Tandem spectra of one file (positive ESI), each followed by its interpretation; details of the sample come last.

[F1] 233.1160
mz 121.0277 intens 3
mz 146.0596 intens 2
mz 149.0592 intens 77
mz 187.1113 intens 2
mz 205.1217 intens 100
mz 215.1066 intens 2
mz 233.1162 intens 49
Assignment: The ion is C14H17O3+. Likely class: Organooxygen compounds. Confidence 1.00. It comes off at 4.5 min.
Peak assignments: 149.0592 = C9H9O2+ (C5H8O lost); 205.1217 = C13H17O2+ (CO lost); 233.1162 = C14H17O3+ (precursor)

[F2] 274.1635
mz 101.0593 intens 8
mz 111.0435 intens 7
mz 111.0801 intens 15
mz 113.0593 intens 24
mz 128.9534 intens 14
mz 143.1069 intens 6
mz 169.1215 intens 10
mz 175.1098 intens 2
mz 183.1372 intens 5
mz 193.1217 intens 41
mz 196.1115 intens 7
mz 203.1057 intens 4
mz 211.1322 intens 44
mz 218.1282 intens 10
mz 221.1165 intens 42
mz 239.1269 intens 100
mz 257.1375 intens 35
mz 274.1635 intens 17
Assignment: The ion is C13H24NO5+. Confidence 1.00. It comes off at 4.7 min.
Peak assignments: 101.0593 = C5H9O2+ (C8H15NO3 lost); 111.0435 = C6H7O2+ (C7H17NO3 lost); 111.0801 = C7H11O+ (C6H13NO4 lost); 113.0593 = C6H9O2+ (C7H15NO3 lost); 143.1069 = C8H15O2+ (C5H9NO3 lost); 169.1215 = C10H17O2+ (C3H7NO3 lost); 183.1372 = C11H19O2+ (C2H5NO3 lost); 193.1217 = C12H17O2+ (CH7NO3 lost); 211.1322 = C12H19O3+ (CH5NO2 lost); 221.1165 = C13H17O3+ (2 H2O + NH3 lost); 239.1269 = C13H19O4+ (H2O + NH3 lost); 257.1375 = C13H21O5+ (NH3 lost); 274.1635 = C13H24NO5+ (precursor)

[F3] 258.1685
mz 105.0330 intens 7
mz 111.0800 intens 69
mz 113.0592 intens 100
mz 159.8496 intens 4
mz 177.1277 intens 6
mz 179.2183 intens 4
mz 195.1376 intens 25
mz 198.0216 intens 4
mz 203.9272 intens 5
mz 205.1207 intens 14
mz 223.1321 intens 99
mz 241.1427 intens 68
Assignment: The ion is C13H24NO4+. Confidence 1.00. It comes off at 5.3 min.
Peak assignments: 105.0330 = C7H5O+ (C6H19NO3 lost); 111.0800 = C7H11O+ (C6H13NO3 lost); 113.0592 = C6H9O2+ (C7H15NO2 lost); 177.1277 = C12H17O+ (CH7NO3 lost); 195.1376 = C12H19O2+ (CH5NO2 lost); 205.1207 = C13H17O2+ (2 H2O + NH3 lost); 223.1321 = C13H19O3+ (H2O + NH3 lost); 241.1427 = C13H21O4+ (NH3 lost)

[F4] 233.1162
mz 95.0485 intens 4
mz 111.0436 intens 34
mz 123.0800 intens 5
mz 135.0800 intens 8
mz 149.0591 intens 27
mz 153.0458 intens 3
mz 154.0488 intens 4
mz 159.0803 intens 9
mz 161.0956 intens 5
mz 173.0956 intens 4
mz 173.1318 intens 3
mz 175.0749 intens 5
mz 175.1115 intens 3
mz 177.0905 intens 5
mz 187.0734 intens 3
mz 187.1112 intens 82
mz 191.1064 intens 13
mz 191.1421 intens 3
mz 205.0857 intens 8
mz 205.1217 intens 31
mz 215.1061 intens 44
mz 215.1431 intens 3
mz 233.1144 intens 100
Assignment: Likely formula C14H16O3 ([M+H]+, ion C14H17O3+). Confidence 0.70. It comes off at 5.6 min.
Peak assignments: 95.0485 = C6H7O+ (C8H10O2 lost); 111.0436 = C6H7O2+ (C8H10O lost); 123.0800 = C8H11O+ (C6H6O2 lost); 135.0800 = C9H11O+ (C5H6O2 lost); 149.0591 = C9H9O2+ (C5H8O lost); 159.0803 = C11H11O+ (C3H6O2 lost); 161.0956 = C11H13O+ (C3H4O2 lost); 173.0956 = C12H13O+ (C2H4O2 lost); 175.0749 = C11H11O2+ (C3H6O lost); 177.0905 = C11H13O2+ (C3H4O lost); 187.1112 = C13H15O+ (CH2O2 lost); 191.1064 = C12H15O2+ (C2H2O lost); 205.0857 = C12H13O3+ (C2H4 lost); 205.1217 = C13H17O2+ (CO lost); 215.1061 = C14H15O2+ (H2O lost); 233.1144 = C14H17O3+ (precursor)

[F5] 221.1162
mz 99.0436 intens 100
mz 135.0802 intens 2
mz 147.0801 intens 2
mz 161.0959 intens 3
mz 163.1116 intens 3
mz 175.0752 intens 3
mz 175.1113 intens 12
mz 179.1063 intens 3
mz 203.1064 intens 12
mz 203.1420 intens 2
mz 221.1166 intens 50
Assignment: Likely formula C13H16O3 ([M+H]+, ion C13H17O3+). Confidence 0.97. It comes off at 5.9 min.
Chance of each structure for C13H16O3 [M+H]+: 0.10 5-(4-ethoxyphenyl)-5-methyloxolan-2-one, CCOc1ccc(C2(C)CCC(=O)O2)cc1; 0.04 1-(4-ethoxyphenyl)pentane-1,4-dione, CCOc1ccc(C(=O)CCC(C)=O)cc1; 0.86 something else
Peak assignments: 99.0436 = C5H7O2+ (C8H10O lost); 175.1113 = C12H15O+ (CH2O2 lost); 203.1064 = C13H15O2+ (H2O lost); 221.1166 = C13H17O3+ (precursor)

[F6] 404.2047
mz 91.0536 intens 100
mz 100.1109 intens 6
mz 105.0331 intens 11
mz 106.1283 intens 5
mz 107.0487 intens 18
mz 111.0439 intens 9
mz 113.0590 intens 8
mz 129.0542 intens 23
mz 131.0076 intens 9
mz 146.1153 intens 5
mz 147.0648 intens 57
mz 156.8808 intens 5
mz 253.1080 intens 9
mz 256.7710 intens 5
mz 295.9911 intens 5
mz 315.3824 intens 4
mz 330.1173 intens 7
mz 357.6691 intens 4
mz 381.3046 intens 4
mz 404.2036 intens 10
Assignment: The ion is C22H30NO6+. Confidence 0.94. It comes off at 6.1 min.
Peak assignments: 91.0536 = C7H7+; 105.0331 = C7H5O+; 107.0487 = C7H7O+; 111.0439 = C6H7O2+; 113.0590 = C6H9O2+; 129.0542 = C6H9O3+; 147.0648 = C6H11O4+; 404.2036 = C22H30NO6+ (precursor)

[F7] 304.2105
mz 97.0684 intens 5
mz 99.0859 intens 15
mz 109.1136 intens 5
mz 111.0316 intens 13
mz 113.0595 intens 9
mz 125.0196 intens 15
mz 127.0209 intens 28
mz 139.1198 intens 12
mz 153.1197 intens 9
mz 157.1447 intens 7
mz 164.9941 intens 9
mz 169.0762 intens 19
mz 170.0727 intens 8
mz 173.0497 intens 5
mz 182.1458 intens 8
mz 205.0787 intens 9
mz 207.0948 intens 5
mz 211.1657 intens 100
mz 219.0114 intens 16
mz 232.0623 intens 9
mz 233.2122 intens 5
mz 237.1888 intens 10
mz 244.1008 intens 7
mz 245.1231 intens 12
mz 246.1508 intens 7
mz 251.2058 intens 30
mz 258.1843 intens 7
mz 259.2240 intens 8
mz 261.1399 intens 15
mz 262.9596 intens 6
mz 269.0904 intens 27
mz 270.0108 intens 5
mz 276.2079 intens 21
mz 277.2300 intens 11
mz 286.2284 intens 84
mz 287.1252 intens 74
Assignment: Unknown. It comes off at 6.3 min.

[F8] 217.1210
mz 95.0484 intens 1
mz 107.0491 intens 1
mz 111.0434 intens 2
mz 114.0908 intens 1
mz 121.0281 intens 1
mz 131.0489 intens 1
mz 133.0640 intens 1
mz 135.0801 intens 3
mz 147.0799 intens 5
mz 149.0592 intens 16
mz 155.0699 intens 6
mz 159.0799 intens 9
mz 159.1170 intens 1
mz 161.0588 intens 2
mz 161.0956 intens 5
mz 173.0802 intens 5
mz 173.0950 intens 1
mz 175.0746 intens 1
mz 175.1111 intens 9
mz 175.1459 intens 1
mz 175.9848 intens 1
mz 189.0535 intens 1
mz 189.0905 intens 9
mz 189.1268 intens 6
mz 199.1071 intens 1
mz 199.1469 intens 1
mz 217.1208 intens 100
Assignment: The ion is C14H17O2+. Confidence 0.99. It comes off at 6.4 min.
Peak assignments: 95.0484 = C6H7O+ (C8H10O lost); 107.0491 = C7H7O+ (C7H10O lost); 111.0434 = C6H7O2+ (C8H10 lost); 121.0281 = C7H5O2+ (C7H12 lost); 131.0489 = C9H7O+ (C5H10O lost); 133.0640 = C9H9O+ (C5H8O lost); 135.0801 = C9H11O+ (C5H6O lost); 147.0799 = C10H11O+ (C4H6O lost); 149.0592 = C9H9O2+ (C5H8 lost); 159.0799 = C11H11O+ (C3H6O lost); 159.1170 = C12H15+ (C2H2O2 lost); 161.0588 = C10H9O2+ (C4H8 lost); 161.0956 = C11H13O+ (C3H4O lost); 173.0950 = C12H13O+ (C2H4O lost); 175.0746 = C11H11O2+ (C3H6 lost); 175.1111 = C12H15O+ (C2H2O lost); 189.0905 = C12H13O2+ (C2H4 lost); 189.1268 = C13H17O+ (CO lost); 217.1208 = C14H17O2+ (precursor)

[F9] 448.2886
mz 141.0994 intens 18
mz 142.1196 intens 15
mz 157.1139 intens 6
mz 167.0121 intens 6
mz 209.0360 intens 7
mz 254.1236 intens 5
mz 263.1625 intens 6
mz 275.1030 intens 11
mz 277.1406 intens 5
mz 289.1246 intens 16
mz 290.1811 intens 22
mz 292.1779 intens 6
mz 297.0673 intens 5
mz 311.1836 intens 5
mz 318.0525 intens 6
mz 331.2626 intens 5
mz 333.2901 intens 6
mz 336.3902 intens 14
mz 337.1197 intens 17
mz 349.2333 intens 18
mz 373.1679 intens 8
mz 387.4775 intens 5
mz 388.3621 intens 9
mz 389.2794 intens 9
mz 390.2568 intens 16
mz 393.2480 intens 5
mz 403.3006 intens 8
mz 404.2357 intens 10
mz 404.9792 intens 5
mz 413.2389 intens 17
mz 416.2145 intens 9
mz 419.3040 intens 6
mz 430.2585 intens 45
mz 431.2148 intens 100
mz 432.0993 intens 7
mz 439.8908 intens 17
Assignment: Unassigned. It comes off at 6.5 min.

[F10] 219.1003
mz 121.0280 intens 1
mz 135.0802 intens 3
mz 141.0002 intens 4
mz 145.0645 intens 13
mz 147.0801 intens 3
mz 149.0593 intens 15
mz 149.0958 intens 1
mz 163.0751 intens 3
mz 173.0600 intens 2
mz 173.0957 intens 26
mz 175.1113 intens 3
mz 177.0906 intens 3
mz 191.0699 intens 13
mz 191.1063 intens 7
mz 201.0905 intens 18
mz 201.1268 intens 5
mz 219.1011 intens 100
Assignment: The ion is C13H15O3+. Confidence 1.00. It comes off at 6.6 min.
Peak assignments: 135.0802 = C9H11O+ (C4H4O2 lost); 145.0645 = C10H9O+ (C3H6O2 lost); 147.0801 = C10H11O+ (C3H4O2 lost); 149.0593 = C9H9O2+ (C4H6O lost); 149.0958 = C10H13O+ (C3H2O2 lost); 163.0751 = C10H11O2+ (C3H4O lost); 173.0600 = C11H9O2+ (C2H6O lost); 173.0957 = C12H13O+ (CH2O2 lost); 175.1113 = C12H15O+ (CO2 lost); 177.0906 = C11H13O2+ (C2H2O lost); 191.0699 = C11H11O3+ (C2H4 lost); 191.1063 = C12H15O2+ (CO lost); 201.0905 = C13H13O2+ (H2O lost); 219.1011 = C13H15O3+ (precursor)

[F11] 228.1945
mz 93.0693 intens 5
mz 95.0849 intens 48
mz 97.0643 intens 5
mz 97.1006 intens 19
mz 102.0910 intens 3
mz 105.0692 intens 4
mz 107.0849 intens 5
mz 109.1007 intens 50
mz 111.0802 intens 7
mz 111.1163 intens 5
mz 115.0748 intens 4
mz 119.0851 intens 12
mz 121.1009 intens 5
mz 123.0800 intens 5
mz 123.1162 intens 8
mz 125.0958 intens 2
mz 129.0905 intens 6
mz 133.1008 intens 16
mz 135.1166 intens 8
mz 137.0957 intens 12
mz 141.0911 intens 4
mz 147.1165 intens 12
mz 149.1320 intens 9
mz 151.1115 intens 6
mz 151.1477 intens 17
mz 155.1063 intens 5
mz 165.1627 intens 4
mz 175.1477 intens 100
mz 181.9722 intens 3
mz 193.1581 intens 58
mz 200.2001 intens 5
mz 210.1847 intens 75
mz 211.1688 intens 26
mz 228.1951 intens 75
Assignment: The ion is C13H26NO2+. Likely class: Fatty Acyls. Confidence 1.00. It comes off at 6.7 min.
Peak assignments: 93.0693 = C7H9+ (C6H17NO2 lost); 95.0849 = C7H11+ (C6H15NO2 lost); 97.0643 = C6H9O+ (C7H17NO lost); 97.1006 = C7H13+ (C6H13NO2 lost); 107.0849 = C8H11+ (C5H15NO2 lost); 109.1007 = C8H13+ (C5H13NO2 lost); 111.0802 = C7H11O+ (C6H15NO lost); 111.1163 = C8H15+ (C5H11NO2 lost); 115.0748 = C6H11O2+ (C7H15N lost); 119.0851 = C9H11+ (C4H15NO2 lost); 121.1009 = C9H13+ (C4H13NO2 lost); 123.0800 = C8H11O+ (C5H15NO lost); 123.1162 = C9H15+ (C4H11NO2 lost); 129.0905 = C7H13O2+ (C6H13N lost); 133.1008 = C10H13+ (C3H13NO2 lost); 135.1166 = C10H15+ (C3H11NO2 lost); 141.0911 = C8H13O2+ (C5H13N lost); 147.1165 = C11H15+ (C2H11NO2 lost); 149.1320 = C11H17+ (C2H9NO2 lost); 151.1115 = C10H15O+ (C3H11NO lost); 151.1477 = C11H19+ (C2H7NO2 lost); 155.1063 = C9H15O2+ (C4H11N lost); 175.1477 = C13H19+ (2 H2O + NH3 lost); 193.1581 = C13H21O+ (H2O + NH3 lost); 200.2001 = C12H26NO+ (CO lost); 210.1847 = C13H24NO+ (H2O lost); 211.1688 = C13H23O2+ (NH3 lost); 228.1951 = C13H26NO2+ (precursor)

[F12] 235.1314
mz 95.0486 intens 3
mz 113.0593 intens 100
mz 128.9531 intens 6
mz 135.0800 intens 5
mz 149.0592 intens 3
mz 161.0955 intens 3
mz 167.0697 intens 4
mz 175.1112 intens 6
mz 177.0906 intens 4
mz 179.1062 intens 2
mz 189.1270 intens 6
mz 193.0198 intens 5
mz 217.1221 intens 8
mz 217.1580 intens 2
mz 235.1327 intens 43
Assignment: The ion is C14H19O3+. Confidence 0.99. It comes off at 6.8 min.
Peak assignments: 113.0593 = C6H9O2+ (C8H10O lost); 135.0800 = C9H11O+ (C5H8O2 lost); 167.0697 = C9H11O3+ (C5H8 lost); 175.1112 = C12H15O+ (C2H4O2 lost); 177.0906 = C11H13O2+ (C3H6O lost); 189.1270 = C13H17O+ (CH2O2 lost); 217.1221 = C14H17O2+ (H2O lost); 235.1327 = C14H19O3+ (precursor)

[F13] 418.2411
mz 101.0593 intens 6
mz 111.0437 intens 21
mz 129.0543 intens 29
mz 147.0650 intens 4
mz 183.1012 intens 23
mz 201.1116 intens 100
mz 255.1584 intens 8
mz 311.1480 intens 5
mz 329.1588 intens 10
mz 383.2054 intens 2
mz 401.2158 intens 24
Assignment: Level 3: C20H32O8 | [M+NH4]+ | (AA-BD)2 cylic or isomer | O=C1CCCCC(=O)OCCCCOC(=O)CCCCC(=O)OCCCCO1. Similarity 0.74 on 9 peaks. It comes off at 6.8 min.
Peak assignments: 101.0593 = C5H9O2+; 111.0437 = C6H7O2+; 129.0543 = C6H9O3+; 147.0650 = C6H11O4+; 183.1012 = C10H15O3+; 201.1116 = C10H17O4+; 255.1584 = C14H23O4+ (C6H13NO4 lost); 401.2158 = C20H33O8+ (NH3 lost)

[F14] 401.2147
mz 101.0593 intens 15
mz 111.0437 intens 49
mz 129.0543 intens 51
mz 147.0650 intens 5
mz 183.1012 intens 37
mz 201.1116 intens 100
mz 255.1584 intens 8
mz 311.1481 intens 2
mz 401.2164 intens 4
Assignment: The ion is C20H33O8+. Likely class: Carboxylic acids and derivatives. Confidence 1.00. It comes off at 6.9 min.
Peak assignments: 101.0593 = C5H9O2+; 111.0437 = C6H7O2+; 129.0543 = C6H9O3+; 147.0650 = C6H11O4+; 183.1012 = C10H15O3+; 201.1116 = C10H17O4+; 255.1584 = C14H23O4+ (C6H10O4 lost); 401.2164 = C20H33O8+ (precursor)

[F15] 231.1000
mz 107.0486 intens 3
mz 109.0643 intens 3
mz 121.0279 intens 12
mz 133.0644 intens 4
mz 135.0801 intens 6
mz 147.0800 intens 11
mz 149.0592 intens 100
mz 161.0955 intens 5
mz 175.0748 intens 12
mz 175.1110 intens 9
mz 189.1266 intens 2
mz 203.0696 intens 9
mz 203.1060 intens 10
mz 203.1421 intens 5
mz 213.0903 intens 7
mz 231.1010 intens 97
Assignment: The ion is C14H15O3+. Confidence 1.00. It comes off at 7.3 min.
Peak assignments: 121.0279 = C7H5O2+ (C7H10O lost); 133.0644 = C9H9O+ (C5H6O2 lost); 135.0801 = C9H11O+ (C5H4O2 lost); 147.0800 = C10H11O+ (C4H4O2 lost); 149.0592 = C9H9O2+ (C5H6O lost); 161.0955 = C11H13O+ (C3H2O2 lost); 175.0748 = C11H11O2+ (C3H4O lost); 175.1110 = C12H15O+ (C2O2 lost); 203.0696 = C12H11O3+ (C2H4 lost); 203.1060 = C13H15O2+ (CO lost); 213.0903 = C14H13O2+ (H2O lost); 231.1010 = C14H15O3+ (precursor)

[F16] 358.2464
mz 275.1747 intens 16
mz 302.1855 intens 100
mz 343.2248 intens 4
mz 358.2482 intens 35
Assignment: Likely formula C21H31N3O2 ([M+H]+, ion C21H32N3O2+). Confidence 0.97. It comes off at 7.6 min.
Peak assignments: 275.1747 = C16H23N2O2+ (C5H9N lost); 302.1855 = C17H24N3O2+ (C4H8 lost); 358.2482 = C21H32N3O2+ (precursor)

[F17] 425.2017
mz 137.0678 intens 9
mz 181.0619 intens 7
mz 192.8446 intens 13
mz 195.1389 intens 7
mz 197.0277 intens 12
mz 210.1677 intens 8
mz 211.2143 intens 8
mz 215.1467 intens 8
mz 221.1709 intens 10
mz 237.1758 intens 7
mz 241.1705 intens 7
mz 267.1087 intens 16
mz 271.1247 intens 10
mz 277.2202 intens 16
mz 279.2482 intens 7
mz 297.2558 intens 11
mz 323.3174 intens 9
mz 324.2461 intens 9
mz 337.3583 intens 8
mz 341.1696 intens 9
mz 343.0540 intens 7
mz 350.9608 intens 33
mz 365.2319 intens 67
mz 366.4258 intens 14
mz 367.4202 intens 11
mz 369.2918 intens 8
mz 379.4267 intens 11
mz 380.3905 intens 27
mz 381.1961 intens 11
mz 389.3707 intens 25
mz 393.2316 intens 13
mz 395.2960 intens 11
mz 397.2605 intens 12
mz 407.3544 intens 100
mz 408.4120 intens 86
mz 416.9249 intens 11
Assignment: Unknown. It comes off at 7.7 min.

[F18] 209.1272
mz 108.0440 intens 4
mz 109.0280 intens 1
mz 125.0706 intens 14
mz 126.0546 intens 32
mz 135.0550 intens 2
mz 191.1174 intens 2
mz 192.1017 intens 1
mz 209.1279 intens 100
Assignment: The ion is C11H17N2O2+. Confidence 0.99. It comes off at 8.2 min.
Peak assignments: 108.0440 = C6H6NO+ (C5H11NO lost); 125.0706 = C6H9N2O+ (C5H8O lost); 126.0546 = C6H8NO2+ (C5H9N lost); 135.0550 = C7H7N2O+ (C4H10O lost); 191.1174 = C11H15N2O+ (H2O lost); 209.1279 = C11H17N2O2+ (precursor)

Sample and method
Organism or sample type: Homo sapiens
Instrument: LTQ Orbitrap Velos
Preparation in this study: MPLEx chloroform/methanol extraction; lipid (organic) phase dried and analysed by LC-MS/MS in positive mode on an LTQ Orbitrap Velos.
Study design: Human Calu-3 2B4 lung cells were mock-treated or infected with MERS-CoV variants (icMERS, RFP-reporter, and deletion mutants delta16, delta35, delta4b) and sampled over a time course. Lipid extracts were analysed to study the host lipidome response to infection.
Time: 0 hours
Method: lipidomics, positive mode
Treatment: MERS-CoV delta35 mutant infection
Material: Calu-3 2B4 cells
Dataset: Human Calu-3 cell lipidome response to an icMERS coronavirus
